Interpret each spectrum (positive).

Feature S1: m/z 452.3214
57.0709 11 C4H9+
59.0612 91
71.0865 7 C5H11+
73.0292 13 C3H5O2+
84.0146 7
89.0605 100 C4H9O2+
91.9334 8
107.0716 8 C4H11O3+
111.0447 13 C6H7O2+
133.0870 9 C6H13O3+
145.1227 48 C8H17O2+
155.0706 75 C8H11O3+
157.0871 10 C8H13O3+
163.1334 43 C8H19O3+
217.1083 11 C10H17O5+
255.1593 14
273.1706 12
317.1979 39
Call: Bis[2-(2-butoxyethoxy)ethyl] hexandioate, CCCCOCCOCCOC(=O)CCCCC(=O)OCCOCCOCCCC or a close isomer (C22H42O8, [M+NH4]+). Observed at 7.1 min.
Candidates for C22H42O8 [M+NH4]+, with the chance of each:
Bis[2-(2-butoxyethoxy)ethyl] hexandioate, CCCCOCCOCCOC(=O)CCCCC(=O)OCCOCCOCCCC 0.36
bis[2-[2-(2-methylpropoxy)ethoxy]ethyl] hexanedioate, CC(C)COCCOCCOC(=O)CCCCC(=O)OCCOCCOCC(C)C 0.04
bis[2-(2-butoxyethoxy)ethyl] 2-propylpropanedioate, CCCCOCCOCCOC(=O)C(CCC)C(=O)OCCOCCOCCCC 0.04
something else 0.56

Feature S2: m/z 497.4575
55.0552 7 C4H7+
57.0708 88 C4H9+
59.0613 22
71.0863 100 C5H11+
83.0500 8 C5H7O+
85.1019 71 C6H13+
99.1176 13 C7H15+
101.0603 42 C5H9O2+
104.1074 17
111.0446 38 C6H7O2+
113.1328 8 C8H17+
129.0550 47 C6H9O3+
147.0653 42 C6H11O4+
184.0733 21
297.2420 16 C18H33O3+
311.2583 11 C19H35O3+
315.2541 8 C18H35O4+
Call: Ion formula C31H61O4+; adduct and structure open. Class: Fatty Acyls. Observed at 7.1 min.

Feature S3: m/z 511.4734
57.0708 73 C4H9+
59.0613 11
71.0864 100 C5H11+
83.0499 8 C5H7O+
85.1019 60 C6H13+
91.9293 7
99.1173 8 C7H15+
101.0603 43 C5H9O2+
111.0445 29 C6H7O2+
113.1329 10 C8H17+
129.0549 37 C6H9O3+
147.0655 29 C6H11O4+
311.2574 26 C19H35O3+
329.2690 10 C19H37O4+
Call: Ion formula C32H63O4+; adduct and structure open. Class: Fatty Acyls. Observed at 7.1 min.

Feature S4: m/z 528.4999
57.0708 75 C4H9+
59.0613 10
71.0863 100 C5H11+
85.1019 68 C6H13+
91.9336 6
99.1177 11 C7H15+
101.0604 36 C5H9O2+
111.0447 40 C6H7O2+
129.0549 43 C6H9O3+
147.0654 36 C6H11O4+
311.2579 34
329.2686 13 C19H37O4+
511.4690 21
Call: C32H66NO4+; most likely C32H62O4 as [M+NH4]+. No structure assigned. Observed at 7.1 min.
Candidates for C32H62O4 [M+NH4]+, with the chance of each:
bis(11-methyldodecyl) hexanedioate, CC(C)CCCCCCCCCCOC(=O)CCCCC(=O)OCCCCCCCCCCC(C)C 0.23
ditridecyl hexanedioate, CCCCCCCCCCCCCOC(=O)CCCCC(=O)OCCCCCCCCCCCCC 0.06
bis(3-butylnonyl) hexanedioate, CCCCCCC(CCCC)CCOC(=O)CCCCC(=O)OCCC(CCCC)CCCCCC 0.05
something else 0.66

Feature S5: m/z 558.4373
59.0613 24 C2H7N2+
88.0762 16 C4H10NO+
91.9315 16
102.0920 14 C5H12NO+
256.2640 100 C16H34NO+
257.2663 7
558.4371 83 C30H55F3N5O+ precursor
Call: Formula only (level 4): C30H54F3N5O, [M+H]+. Observed at 7.1 min.

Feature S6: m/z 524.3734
59.0613 4
60.0817 5 C3H10N+
71.0864 5 C5H11+
73.0293 8 C3H5O2+
85.1019 5 C6H13+
86.0972 23 C5H12N+
89.0603 6
91.9286 4
91.9338 7
104.1076 82 C5H14NO+
124.9994 11 C2H6O4P+
184.0737 100 C5H15NO4P+
309.9495 4
524.3697 59 C26H55NO7P+ precursor
Call: Level 3: LPC 18:0 | C26H54NO7P | [M+H]+. Branching and the place of the chain on the backbone are not determined. Observed at 7.1 min.

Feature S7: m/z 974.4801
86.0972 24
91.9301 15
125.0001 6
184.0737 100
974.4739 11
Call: No confident match or formula. Observed at 7.1 min.

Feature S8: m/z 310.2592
57.0707 8 C4H9+
59.0500 41 C3H7O+
87.0447 11 C4H7O2+
91.9335 4
103.0760 100 C5H11O2+
131.1070 17 C7H15O2+
175.1333 7
209.1171 6
237.1130 5
Call: C15H36NO5+; most likely C15H32O5 as [M+NH4]+. No structure assigned. Observed at 7.1 min.
Candidates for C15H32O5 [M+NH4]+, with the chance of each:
CCCCOCCOCCOCOCCOCCCC (in silico) 0.19
something else 0.81

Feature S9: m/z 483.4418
57.0708 91 C4H9+
59.0614 24
71.0863 100 C5H11+
83.0499 6 C5H7O+
85.1018 83 C6H13+
91.9297 14
91.9348 8
99.1178 11 C7H15+
101.0603 56 C5H9O2+
111.0444 58 C6H7O2+
113.1331 6 C8H17+
129.0548 65 C6H9O3+
147.0652 42 C6H11O4+
196.0229 6
297.2442 41 C18H33O3+
341.2348 10
428.2058 6
443.2679 8
Call: C30H59O4+; most likely C30H58O4 as [M+H]+. No structure assigned. Observed at 7.2 min.
Candidates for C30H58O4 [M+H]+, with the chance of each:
bis(10-methylundecyl) hexanedioate, CC(C)CCCCCCCCCOC(=O)CCCCC(=O)OCCCCCCCCCC(C)C 0.24
didodecyl hexanedioate, CCCCCCCCCCCCOC(=O)CCCCC(=O)OCCCCCCCCCCCC 0.09
bis(2-ethyldecyl) hexanedioate, CCCCCCCCC(CC)COC(=O)CCCCC(=O)OCC(CC)CCCCCCCC 0.05
bis(2-butyloctyl) hexanedioate, CCCCCCC(CCCC)COC(=O)CCCCC(=O)OCC(CCCC)CCCCCC 0.04
something else 0.58

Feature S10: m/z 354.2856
59.0500 19 C3H7O+
87.0447 11 C4H7O2+
103.0759 100 C5H11O2+
175.1330 7 C9H19O3+
Call: C17H40NO6+; most likely C17H36O6 as [M+NH4]+. No structure assigned. Class: Organooxygen compounds. Observed at 7.2 min.
Candidates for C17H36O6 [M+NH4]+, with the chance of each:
CCCCOCCOCCOCOCCOCCOCCCC 0.42
something else 0.58

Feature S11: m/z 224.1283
58.0659 12 C3H8N+
60.0816 7 C3H10N+
79.0549 15 C6H7+
91.0550 7 C7H7+
91.9318 7
93.0705 39 C7H9+
121.0653 23 C8H9O+
149.0237 9
150.0269 2
165.0548 44 C9H9O3+
183.0924 7
224.1283 100 C12H18NO3+ precursor
Call: Ion formula C12H18NO3+; adduct and structure open. Observed at 7.2 min.
Candidates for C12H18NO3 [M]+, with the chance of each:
tyrosine betaine, C[N+](C)(C)C(Cc1ccc(O)cc1)C(=O)O 0.10
C[N+](C)(C)CC(OC(=O)O)c1ccccc1 (in silico) 0.05
something else 0.85

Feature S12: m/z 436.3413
57.0708 9 C4H9+
59.0612 14
71.0864 28 C5H11+
73.0291 9 C3H5O2+
88.1126 15
89.0604 13
91.9322 10
112.9067 7
149.0234 100 C8H5O3+
223.2741 7
343.7810 6
Call: Ion formula C26H46NO4+; adduct and structure open. Class: Benzene and substituted derivatives. Observed at 7.2 min.

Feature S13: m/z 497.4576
55.0552 9 C4H7+
57.0708 89 C4H9+
71.0863 100 C5H11+
73.0294 6 C3H5O2+
83.0499 11 C5H7O+
85.1019 66 C6H13+
86.0973 7
91.9300 7
99.1175 13 C7H15+
101.0603 47 C5H9O2+
104.1076 16
111.0446 41 C6H7O2+
113.1330 8 C8H17+
129.0550 47 C6H9O3+
147.0654 46 C6H11O4+
184.0734 23
297.2445 17 C18H33O3+
311.2592 13 C19H35O3+
Call: Ion formula C31H61O4+; adduct and structure open. Observed at 7.2 min.

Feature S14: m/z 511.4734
55.0551 7 C4H7+
57.0708 76 C4H9+
59.0612 7
71.0864 100 C5H11+
83.0499 7 C5H7O+
85.1019 64 C6H13+
91.9303 7
99.1175 7 C7H15+
101.0603 38 C5H9O2+
111.0446 33 C6H7O2+
113.1330 8 C8H17+
129.0550 37 C6H9O3+
147.0654 30 C6H11O4+
311.2584 27 C19H35O3+
329.2692 7 C19H37O4+
Call: Ion formula C32H63O4+; adduct and structure open. Observed at 7.2 min.

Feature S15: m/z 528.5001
57.0708 72 C4H9+
59.0612 9
71.0864 100 C5H11+
85.1019 63 C6H13+
88.1128 4
91.9343 4
99.1174 10 C7H15+
101.0604 38 C5H9O2+
111.0446 36 C6H7O2+
113.1330 4 C8H17+
129.0550 43 C6H9O3+
147.0654 32 C6H11O4+
311.2583 42
329.2691 21 C19H37O4+
511.4717 24 C32H63O4+
512.4755 4
Call: C32H66NO4+; most likely C32H62O4 as [M+NH4]+. No structure assigned. Observed at 7.2 min.
Candidates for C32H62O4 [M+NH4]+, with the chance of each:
bis(11-methyldodecyl) hexanedioate, CC(C)CCCCCCCCCCOC(=O)CCCCC(=O)OCCCCCCCCCCC(C)C 0.23
ditridecyl hexanedioate, CCCCCCCCCCCCCOC(=O)CCCCC(=O)OCCCCCCCCCCCCC 0.06
bis(3-butylnonyl) hexanedioate, CCCCCCC(CCCC)CCOC(=O)CCCCC(=O)OCCC(CCCC)CCCCCC 0.05
something else 0.66

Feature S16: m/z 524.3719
57.0710 4 C4H9+
73.0294 8 C3H5O2+
85.1020 8 C6H13+
86.0974 25 C5H12N+
89.0607 7
91.9298 12
104.1076 69 C5H14NO+
125.0006 13 C2H6O4P+
184.0737 100 C5H15NO4P+
249.0016 4
449.8871 4
524.3678 44 C26H55NO7P+ precursor
Call: Level 3: LPC 18:0 | C26H54NO7P | [M+H]+. Observed at 7.3 min.

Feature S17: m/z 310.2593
57.0707 9 C4H9+
59.0500 39 C3H7O+
75.0450 5 C3H7O2+
87.0447 12 C4H7O2+
91.9328 12
101.0965 5 C6H13O+
103.0759 100 C5H11O2+
131.1071 13 C7H15O2+
175.1334 5
209.1172 6
Call: C15H36NO5+; most likely C15H32O5 as [M+NH4]+. No structure assigned. Observed at 7.3 min.
Candidates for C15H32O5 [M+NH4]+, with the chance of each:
CCCCOCCOCCOCOCCOCCCC (in silico) 0.19
something else 0.81

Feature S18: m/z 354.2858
59.0500 20 C3H7O+
87.0448 10 C4H7O2+
103.0760 100 C5H11O2+
175.1331 7 C9H19O3+
Call: C17H40NO6+; most likely C17H36O6 as [M+NH4]+. No structure assigned. Observed at 7.3 min.
Candidates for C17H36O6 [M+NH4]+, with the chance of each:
CCCCOCCOCCOCOCCOCCOCCCC 0.42
something else 0.58

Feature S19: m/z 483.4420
57.0708 65 C4H9+
59.0613 8
71.0863 100 C5H11+
83.0498 7 C5H7O+
85.1019 64 C6H13+
91.9289 11
91.9344 11
99.1174 9 C7H15+
101.0603 64 C5H9O2+
111.0449 47 C6H7O2+
113.1329 10 C8H17+
129.0550 53 C6H9O3+
147.0653 54 C6H11O4+
254.8903 6
297.2438 25 C18H33O3+
323.9409 7
365.8258 7
Call: C30H59O4+; most likely C30H58O4 as [M+H]+. No structure assigned. Observed at 7.3 min.
Candidates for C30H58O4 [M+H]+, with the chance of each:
bis(10-methylundecyl) hexanedioate, CC(C)CCCCCCCCCOC(=O)CCCCC(=O)OCCCCCCCCCC(C)C 0.24
didodecyl hexanedioate, CCCCCCCCCCCCOC(=O)CCCCC(=O)OCCCCCCCCCCCC 0.09
bis(2-ethyldecyl) hexanedioate, CCCCCCCCC(CC)COC(=O)CCCCC(=O)OCC(CC)CCCCCCCC 0.05
bis(2-butyloctyl) hexanedioate, CCCCCCC(CCCC)COC(=O)CCCCC(=O)OCC(CCCC)CCCCCC 0.04
something else 0.58

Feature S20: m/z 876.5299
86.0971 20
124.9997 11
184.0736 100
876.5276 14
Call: Not annotated. Observed at 7.4 min.

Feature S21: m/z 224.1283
58.0661 14 C3H8N+
60.0816 9 C3H10N+
79.0550 15 C6H7+
80.9487 2
91.0550 8 C7H7+
91.9322 8
93.0706 46 C7H9+
102.1285 2
119.0497 6 C8H7O+
121.0651 25 C8H9O+
149.0237 11
165.0550 48 C9H9O3+
183.0918 7
224.1283 100 C12H18NO3+ precursor
Call: Ion formula C12H18NO3+; adduct and structure open. Observed at 7.4 min.
Candidates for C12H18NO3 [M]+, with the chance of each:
tyrosine betaine, C[N+](C)(C)C(Cc1ccc(O)cc1)C(=O)O 0.10
C[N+](C)(C)CC(OC(=O)O)c1ccccc1 (in silico) 0.05
something else 0.85

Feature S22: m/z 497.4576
55.0552 7 C4H7+
57.0708 73 C4H9+
71.0864 100 C5H11+
83.0500 4 C5H7O+
85.1019 69 C6H13+
86.0972 7
91.9343 5
99.1175 15 C7H15+
101.0603 44 C5H9O2+
104.1074 17
111.0446 43 C6H7O2+
113.1329 8 C8H17+
129.0551 43 C6H9O3+
147.0654 50 C6H11O4+
184.0738 23
297.2437 18 C18H33O3+
311.2592 11 C19H35O3+
Call: Ion formula C31H61O4+; adduct and structure open. Observed at 7.4 min.

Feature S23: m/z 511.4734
57.0708 79 C4H9+
59.0613 7
71.0863 100 C5H11+
83.0499 9 C5H7O+
85.1019 68 C6H13+
91.9324 7
99.1176 10 C7H15+
101.0603 33 C5H9O2+
111.0447 35 C6H7O2+
113.1329 8 C8H17+
129.0550 48 C6H9O3+
147.0656 30 C6H11O4+
311.2581 27 C19H35O3+
329.2697 8 C19H37O4+
Call: Ion formula C32H63O4+; adduct and structure open. Class: Fatty Acyls. Observed at 7.4 min.

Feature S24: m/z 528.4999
57.0708 74 C4H9+
59.0613 12
71.0863 100 C5H11+
83.0497 5 C5H7O+
85.1019 59 C6H13+
91.9295 12
99.1175 11 C7H15+
101.0603 40 C5H9O2+
111.0446 33 C6H7O2+
113.1330 4 C8H17+
129.0550 48 C6H9O3+
147.0652 39 C6H11O4+
311.2585 41
329.2689 16 C19H37O4+
511.4733 26 C32H63O4+
Call: C32H66NO4+; most likely C32H62O4 as [M+NH4]+. No structure assigned. Observed at 7.4 min.
Candidates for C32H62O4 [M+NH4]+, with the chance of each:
bis(11-methyldodecyl) hexanedioate, CC(C)CCCCCCCCCCOC(=O)CCCCC(=O)OCCCCCCCCCCC(C)C 0.23
ditridecyl hexanedioate, CCCCCCCCCCCCCOC(=O)CCCCC(=O)OCCCCCCCCCCCCC 0.06
bis(3-butylnonyl) hexanedioate, CCCCCCC(CCCC)CCOC(=O)CCCCC(=O)OCCC(CCCC)CCCCCC 0.05
something else 0.66

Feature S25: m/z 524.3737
57.0709 5 C4H9+
59.0615 6
71.0863 9 C5H11+
73.0296 5 C3H5O2+
85.1023 5 C6H13+
86.0972 27 C5H12N+
89.0606 14
90.9782 5
91.9320 20
104.1075 77 C5H14NO+
125.0006 8 C2H6O4P+
184.0737 100 C5H15NO4P+
445.0523 4
501.4446 5
524.3690 49 C26H55NO7P+ precursor
Call: Level 3: LPC 18:0 | C26H54NO7P | [M+H]+. Observed at 7.4 min.

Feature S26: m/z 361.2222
91.9323 8
129.0186 100 C5H5O4+
139.0028 6
157.0135 6 C6H5O5+
185.0812 43 C9H13O4+
259.1548 8
301.1419 11
Call: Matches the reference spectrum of Tributyl citrate. Formula C18H32O7, ion [M+H]+, structure C(C)CCOC(=O)CC(O)(CC(=O)OCCCC)C(=O)OCCCC. Observed at 7.4 min.

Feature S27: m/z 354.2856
59.0500 21 C3H7O+
87.0448 12 C4H7O2+
103.0759 100 C5H11O2+
175.1331 7 C9H19O3+
Call: C17H40NO6+; most likely C17H36O6 as [M+NH4]+. No structure assigned. Observed at 7.5 min.
Candidates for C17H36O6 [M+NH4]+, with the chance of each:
CCCCOCCOCCOCOCCOCCOCCCC 0.42
something else 0.58

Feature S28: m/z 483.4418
55.0552 7 C4H7+
57.0708 100 C4H9+
59.0613 12
71.0864 100 C5H11+
80.9485 6
83.0498 6 C5H7O+
85.1019 74 C6H13+
91.9297 30
91.9353 11
99.1174 9 C7H15+
101.0603 39 C5H9O2+
103.9175 6
111.0446 50 C6H7O2+
129.0550 68 C6H9O3+
147.0650 50 C6H11O4+
198.0291 5
297.2427 23 C18H33O3+
315.2536 8 C18H35O4+
Call: C30H59O4+; most likely C30H58O4 as [M+H]+. No structure assigned. Observed at 7.5 min.
Candidates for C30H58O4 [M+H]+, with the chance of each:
bis(10-methylundecyl) hexanedioate, CC(C)CCCCCCCCCOC(=O)CCCCC(=O)OCCCCCCCCCC(C)C 0.24
didodecyl hexanedioate, CCCCCCCCCCCCOC(=O)CCCCC(=O)OCCCCCCCCCCCC 0.09
bis(2-ethyldecyl) hexanedioate, CCCCCCCCC(CC)COC(=O)CCCCC(=O)OCC(CC)CCCCCCCC 0.05
bis(2-butyloctyl) hexanedioate, CCCCCCC(CCCC)COC(=O)CCCCC(=O)OCC(CCCC)CCCCCC 0.04
something else 0.58

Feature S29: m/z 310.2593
57.0708 8 C4H9+
59.0500 36 C3H7O+
87.0446 11 C4H7O2+
103.0759 100 C5H11O2+
131.1071 15 C7H15O2+
175.1329 7
209.1176 7
237.1129 7
Call: C15H36NO5+; most likely C15H32O5 as [M+NH4]+. No structure assigned. Observed at 7.5 min.
Candidates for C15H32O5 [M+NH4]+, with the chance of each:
CCCCOCCOCCOCOCCOCCCC (in silico) 0.19
something else 0.81

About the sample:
Source: Homo sapiens
Acquired on: Q-Exactive
Preparation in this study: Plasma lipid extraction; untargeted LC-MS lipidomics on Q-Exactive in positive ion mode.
This injection: material: plasma; method: positive mode LC-MS, Q-Exactive; clinical group: early-stage lung cancer
Project: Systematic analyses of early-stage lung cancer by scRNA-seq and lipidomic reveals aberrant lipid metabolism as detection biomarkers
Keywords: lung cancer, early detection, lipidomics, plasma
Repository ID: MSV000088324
